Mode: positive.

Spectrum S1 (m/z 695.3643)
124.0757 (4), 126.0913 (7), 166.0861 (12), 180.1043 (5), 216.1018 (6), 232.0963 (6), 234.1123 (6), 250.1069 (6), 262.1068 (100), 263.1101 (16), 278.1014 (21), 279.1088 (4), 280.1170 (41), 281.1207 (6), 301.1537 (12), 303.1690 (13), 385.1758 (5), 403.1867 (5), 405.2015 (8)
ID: No confident match or formula. Eluted at 224 s.

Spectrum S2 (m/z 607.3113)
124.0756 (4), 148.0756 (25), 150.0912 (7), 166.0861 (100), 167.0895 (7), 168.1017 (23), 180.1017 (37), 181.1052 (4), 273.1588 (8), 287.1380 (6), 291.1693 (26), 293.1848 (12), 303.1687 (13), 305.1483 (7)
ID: Peaks explained: 303.1687 C17H23N2O3+, 291.1693 C16H23N2O3+, 180.1017 C10H14NO2+, 168.1017 C9H14NO2+, 166.0861 C9H12NO2+, 148.0756 C9H10NO+. The ion is C33H43N4O7+. Eluted at 230 s.

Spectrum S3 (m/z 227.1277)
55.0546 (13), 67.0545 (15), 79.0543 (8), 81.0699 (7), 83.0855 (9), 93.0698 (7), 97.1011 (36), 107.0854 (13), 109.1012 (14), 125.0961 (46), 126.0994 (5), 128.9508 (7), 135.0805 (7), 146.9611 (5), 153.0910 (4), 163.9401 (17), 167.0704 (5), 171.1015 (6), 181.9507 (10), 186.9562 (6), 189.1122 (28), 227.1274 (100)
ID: Assigned ions: 189.1122 C9H17O4+, 109.1012 C8H13+, 107.0854 C8H11+, 97.1011 C7H13+, 67.0545 C5H7+, 55.0546 C4H7+. The ion is C12H19O4+. Possibly formed in the source. Eluted at 231 s.

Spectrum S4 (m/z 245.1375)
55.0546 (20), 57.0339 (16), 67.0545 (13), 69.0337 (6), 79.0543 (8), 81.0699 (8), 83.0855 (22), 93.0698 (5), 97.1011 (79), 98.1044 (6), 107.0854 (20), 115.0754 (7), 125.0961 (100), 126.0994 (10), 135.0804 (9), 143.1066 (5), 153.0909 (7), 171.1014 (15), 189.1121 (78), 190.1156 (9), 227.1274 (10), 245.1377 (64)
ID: Fragments: 189.1121 C9H17O4+, 97.1011 C7H13+. The ion is C12H21O5+. Eluted at 232 s.

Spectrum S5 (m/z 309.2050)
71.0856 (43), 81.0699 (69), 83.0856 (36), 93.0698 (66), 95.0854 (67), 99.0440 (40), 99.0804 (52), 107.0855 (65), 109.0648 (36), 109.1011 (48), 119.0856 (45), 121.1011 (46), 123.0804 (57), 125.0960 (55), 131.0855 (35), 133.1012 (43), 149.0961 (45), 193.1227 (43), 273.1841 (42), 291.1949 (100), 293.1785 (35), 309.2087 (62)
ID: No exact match. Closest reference: FA 18:3;O2 ([M+H-H2O]+ 293.2111), shifted by +15.9949 (+O). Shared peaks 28, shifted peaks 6. Ion formula C18H29O4+. Reads as an extra oxygen (hydroxylated or oxidized form). The scaffold is a hypothesis. Eluted at 236 s.

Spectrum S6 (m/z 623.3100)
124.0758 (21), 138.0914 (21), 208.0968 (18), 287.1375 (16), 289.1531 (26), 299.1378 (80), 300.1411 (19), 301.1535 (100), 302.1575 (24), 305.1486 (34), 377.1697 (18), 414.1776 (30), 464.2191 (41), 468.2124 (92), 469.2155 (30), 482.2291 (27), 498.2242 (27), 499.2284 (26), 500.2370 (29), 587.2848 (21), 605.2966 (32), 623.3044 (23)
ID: Fragments: 468.2124 C25H30N3O6+, 301.1535 C17H21N2O3+, 299.1378 C17H19N2O3+. C33H43N4O8+; most likely C33H42N4O8 as [M+H]+. No structure assigned. Eluted at 238 s.

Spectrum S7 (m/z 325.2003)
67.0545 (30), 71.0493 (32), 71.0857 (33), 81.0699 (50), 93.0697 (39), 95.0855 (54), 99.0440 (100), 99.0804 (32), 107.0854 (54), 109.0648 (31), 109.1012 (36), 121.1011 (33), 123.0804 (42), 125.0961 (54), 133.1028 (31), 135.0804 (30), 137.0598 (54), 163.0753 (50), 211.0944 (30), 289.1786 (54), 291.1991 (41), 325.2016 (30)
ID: Assigned ions: 137.0598 C8H9O2+, 99.0440 C5H7O2+, 95.0855 C7H11+. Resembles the [M+H-H2O]+ spectrum of FA 18:3;O2 (m/z 293.2111); the precursor differs by +O2. 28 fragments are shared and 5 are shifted. That gives C18H29O5+. The link is tentative. Eluted at 239 s.

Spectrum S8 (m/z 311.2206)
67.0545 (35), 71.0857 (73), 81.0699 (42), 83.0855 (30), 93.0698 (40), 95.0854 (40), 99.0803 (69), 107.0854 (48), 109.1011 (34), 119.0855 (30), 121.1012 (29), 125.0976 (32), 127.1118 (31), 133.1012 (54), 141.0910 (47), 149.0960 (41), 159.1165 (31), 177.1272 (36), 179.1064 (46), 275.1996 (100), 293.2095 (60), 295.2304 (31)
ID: Peaks explained: 275.1996 C18H27O2+, 71.0857 C5H11+. The ion is C18H31O4+. Eluted at 247 s.

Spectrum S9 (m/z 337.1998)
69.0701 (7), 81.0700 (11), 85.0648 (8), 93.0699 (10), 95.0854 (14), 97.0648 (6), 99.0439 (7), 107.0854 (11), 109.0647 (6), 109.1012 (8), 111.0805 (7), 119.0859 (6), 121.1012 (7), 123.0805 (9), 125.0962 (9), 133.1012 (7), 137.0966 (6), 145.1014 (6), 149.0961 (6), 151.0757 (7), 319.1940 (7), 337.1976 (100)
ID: Main product ions: 107.0854 C8H11+, 95.0854 C7H11+, 93.0699 C7H9+, 81.0700 C6H9+. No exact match. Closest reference: FA 18:3;O2 ([M+H-H2O]+ 293.2111), shifted by +43.9898 (+CO2). (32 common, 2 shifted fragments) That gives C19H29O5+. Reads as a carboxyl group added. Treat the relationship as a lead only. Eluted at 250 s.

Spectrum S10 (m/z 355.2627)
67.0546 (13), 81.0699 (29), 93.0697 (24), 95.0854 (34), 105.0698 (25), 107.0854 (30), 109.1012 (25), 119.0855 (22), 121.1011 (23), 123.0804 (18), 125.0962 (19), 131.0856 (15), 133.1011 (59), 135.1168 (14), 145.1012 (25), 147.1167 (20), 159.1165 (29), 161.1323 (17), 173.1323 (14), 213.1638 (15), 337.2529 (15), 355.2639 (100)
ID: Fragment formulas: 159.1165 C12H15+, 133.1011 C10H13+, 107.0854 C8H11+, 105.0698 C8H9+, 95.0854 C7H11+, 81.0699 C6H9+. The ion is C24H35O2+. Eluted at 251 s.

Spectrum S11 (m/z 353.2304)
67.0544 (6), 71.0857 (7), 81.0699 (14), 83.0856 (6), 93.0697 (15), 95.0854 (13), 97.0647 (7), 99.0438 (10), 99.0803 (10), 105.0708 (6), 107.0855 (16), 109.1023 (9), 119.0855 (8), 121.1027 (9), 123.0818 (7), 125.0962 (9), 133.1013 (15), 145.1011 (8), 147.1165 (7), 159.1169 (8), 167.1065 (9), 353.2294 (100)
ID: Main product ions: 133.1013 C10H13+, 107.0855 C8H11+, 99.0803 C6H11O+, 95.0854 C7H11+, 93.0697 C7H9+, 81.0699 C6H9+. Level 3: related to the [M+H]+ ion of Sterebin A, CC(=O)C=CC1C(C)(O)C(O)C(O)C2C(C)(C)CCCC21C, with +C2H2O (+42.0106 Da). 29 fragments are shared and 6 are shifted. That gives C20H32O5 ([M+H]+). The scaffold is a hypothesis. Eluted at 252 s.

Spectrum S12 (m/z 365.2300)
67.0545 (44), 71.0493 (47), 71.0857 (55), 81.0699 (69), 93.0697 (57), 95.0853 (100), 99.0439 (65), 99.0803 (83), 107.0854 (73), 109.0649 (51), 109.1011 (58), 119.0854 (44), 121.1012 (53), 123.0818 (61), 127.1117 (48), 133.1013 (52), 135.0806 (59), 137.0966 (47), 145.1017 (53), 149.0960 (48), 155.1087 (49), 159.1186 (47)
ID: No annotation. Eluted at 256 s.

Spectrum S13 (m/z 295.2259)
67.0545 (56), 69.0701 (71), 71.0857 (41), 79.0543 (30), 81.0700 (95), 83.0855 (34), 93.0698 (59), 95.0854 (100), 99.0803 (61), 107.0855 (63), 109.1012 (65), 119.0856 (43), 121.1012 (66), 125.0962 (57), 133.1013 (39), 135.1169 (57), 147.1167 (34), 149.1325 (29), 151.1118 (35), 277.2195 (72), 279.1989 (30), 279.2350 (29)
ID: Fragments: 121.1012 C9H13+, 95.0854 C7H11+, 81.0700 C6H9+, 69.0701 C5H9+. The ion is C18H31O3+. Eluted at 264 s.

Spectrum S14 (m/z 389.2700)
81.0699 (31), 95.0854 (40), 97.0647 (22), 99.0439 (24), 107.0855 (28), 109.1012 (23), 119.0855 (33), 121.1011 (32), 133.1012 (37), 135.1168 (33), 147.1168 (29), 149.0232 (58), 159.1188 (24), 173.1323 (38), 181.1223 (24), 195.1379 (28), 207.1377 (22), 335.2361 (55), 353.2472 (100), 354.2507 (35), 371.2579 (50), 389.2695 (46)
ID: Peaks explained: 353.2472 C24H33O2+, 149.0232 C8H5O3+. The ion is C24H37O4+. Eluted at 266 s.

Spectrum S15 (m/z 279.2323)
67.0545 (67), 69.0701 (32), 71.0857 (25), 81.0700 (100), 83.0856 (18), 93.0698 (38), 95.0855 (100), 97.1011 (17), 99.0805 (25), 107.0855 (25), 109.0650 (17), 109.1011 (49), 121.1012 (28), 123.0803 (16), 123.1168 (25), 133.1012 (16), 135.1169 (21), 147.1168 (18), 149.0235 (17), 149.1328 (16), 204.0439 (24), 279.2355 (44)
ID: Fragments: 95.0855 C7H11+, 81.0700 C6H9+. The ion is C18H31O2+. Eluted at 266 s.

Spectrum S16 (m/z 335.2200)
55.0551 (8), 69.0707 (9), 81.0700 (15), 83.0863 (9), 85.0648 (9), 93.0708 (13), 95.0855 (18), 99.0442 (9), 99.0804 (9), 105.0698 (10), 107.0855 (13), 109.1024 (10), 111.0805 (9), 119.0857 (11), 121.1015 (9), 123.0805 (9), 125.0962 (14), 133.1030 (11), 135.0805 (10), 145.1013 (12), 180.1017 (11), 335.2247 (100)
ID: Fragments: 145.1013 C11H13+, 119.0857 C9H11+, 107.0855 C8H11+, 95.0855 C7H11+, 93.0708 C7H9+, 81.0700 C6H9+. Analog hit: FA 18:3;O2 | [M+H-H2O]+ | delta +42.0106 | +C2H2O. (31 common, 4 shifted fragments) Ion formula C20H31O4+. Treat the relationship as a lead only. Eluted at 268 s.

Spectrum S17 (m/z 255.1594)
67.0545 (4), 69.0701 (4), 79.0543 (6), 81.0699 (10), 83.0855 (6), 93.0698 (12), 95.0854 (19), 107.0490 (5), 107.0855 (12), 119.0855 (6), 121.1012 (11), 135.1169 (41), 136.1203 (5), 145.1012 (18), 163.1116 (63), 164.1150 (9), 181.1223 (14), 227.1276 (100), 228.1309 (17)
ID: C14H23O4+; most likely C14H22O4 as [M+H]+. No structure assigned. Eluted at 270 s.

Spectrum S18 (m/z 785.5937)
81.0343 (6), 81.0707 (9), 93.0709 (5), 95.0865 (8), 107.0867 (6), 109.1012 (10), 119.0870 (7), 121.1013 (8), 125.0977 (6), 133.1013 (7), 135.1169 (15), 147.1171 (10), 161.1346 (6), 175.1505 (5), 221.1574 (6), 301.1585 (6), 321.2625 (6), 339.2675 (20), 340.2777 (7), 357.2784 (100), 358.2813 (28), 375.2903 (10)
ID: Fragments: 375.2903 C24H39O3+, 357.2784 C24H37O2+, 339.2675 C24H35O+, 147.1171 C11H15+, 135.1169 C10H15+, 109.1012 C8H13+. The ion is C48H81O8+. Eluted at 279 s.
Ranked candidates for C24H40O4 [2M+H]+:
  Deoxycholic acid, CC(CCC(=O)O)C1CCC2C3CCC4CC(O)CCC4(C)C3CC(O)C12C, p=20%
  CC(CCC(=O)O)C1CCC2C3CCC4CC(O)CCC4(C)C3C(O)CC12C, p=9%
  Hyodeoxycholic acid, CC(CCC(=O)O)C1CCC2C3CC(O)C4CC(O)CCC4(C)C3CCC12C, p=8%
  ChenoDeoxyCholic acid, CC(CCC(=O)O)C1CCC2C3C(O)CC4CC(O)CCC4(C)C3CCC12C, p=8%
  Isodeoxycholic acid, CC(CCC(=O)O)C1CCC2C3C(O)CC4CCCCC4(C)C3CC(O)C12C, p=4%
  other, p=51%

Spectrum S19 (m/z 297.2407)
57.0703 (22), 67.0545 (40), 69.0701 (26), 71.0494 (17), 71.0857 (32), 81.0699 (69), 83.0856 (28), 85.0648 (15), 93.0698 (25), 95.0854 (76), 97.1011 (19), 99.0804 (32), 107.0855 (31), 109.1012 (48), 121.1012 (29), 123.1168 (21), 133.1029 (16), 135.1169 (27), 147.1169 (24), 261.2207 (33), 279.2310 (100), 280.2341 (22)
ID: Fragments: 279.2310 C18H31O2+, 109.1012 C8H13+, 95.0854 C7H11+, 81.0699 C6H9+. The ion is C18H33O3+. Eluted at 288 s.

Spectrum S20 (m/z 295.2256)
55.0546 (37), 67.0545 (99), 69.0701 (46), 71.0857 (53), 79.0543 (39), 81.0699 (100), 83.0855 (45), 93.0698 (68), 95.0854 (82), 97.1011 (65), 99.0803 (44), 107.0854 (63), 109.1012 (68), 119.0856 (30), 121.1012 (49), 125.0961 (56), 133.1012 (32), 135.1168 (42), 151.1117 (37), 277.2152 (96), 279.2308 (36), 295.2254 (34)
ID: Fragment formulas: 277.2152 C18H29O2+, 95.0854 C7H11+, 81.0699 C6H9+, 67.0545 C5H7+. The ion is C18H31O3+. Eluted at 289 s.

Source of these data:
Sample origin: Homo sapiens
Mass spectrometer: Q Exactive
Preparation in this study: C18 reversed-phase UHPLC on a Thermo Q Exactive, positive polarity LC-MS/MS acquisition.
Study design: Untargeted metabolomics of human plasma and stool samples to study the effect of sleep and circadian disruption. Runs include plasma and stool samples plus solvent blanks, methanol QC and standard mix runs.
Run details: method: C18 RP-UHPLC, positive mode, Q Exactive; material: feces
Dataset: ONR HumanStudy
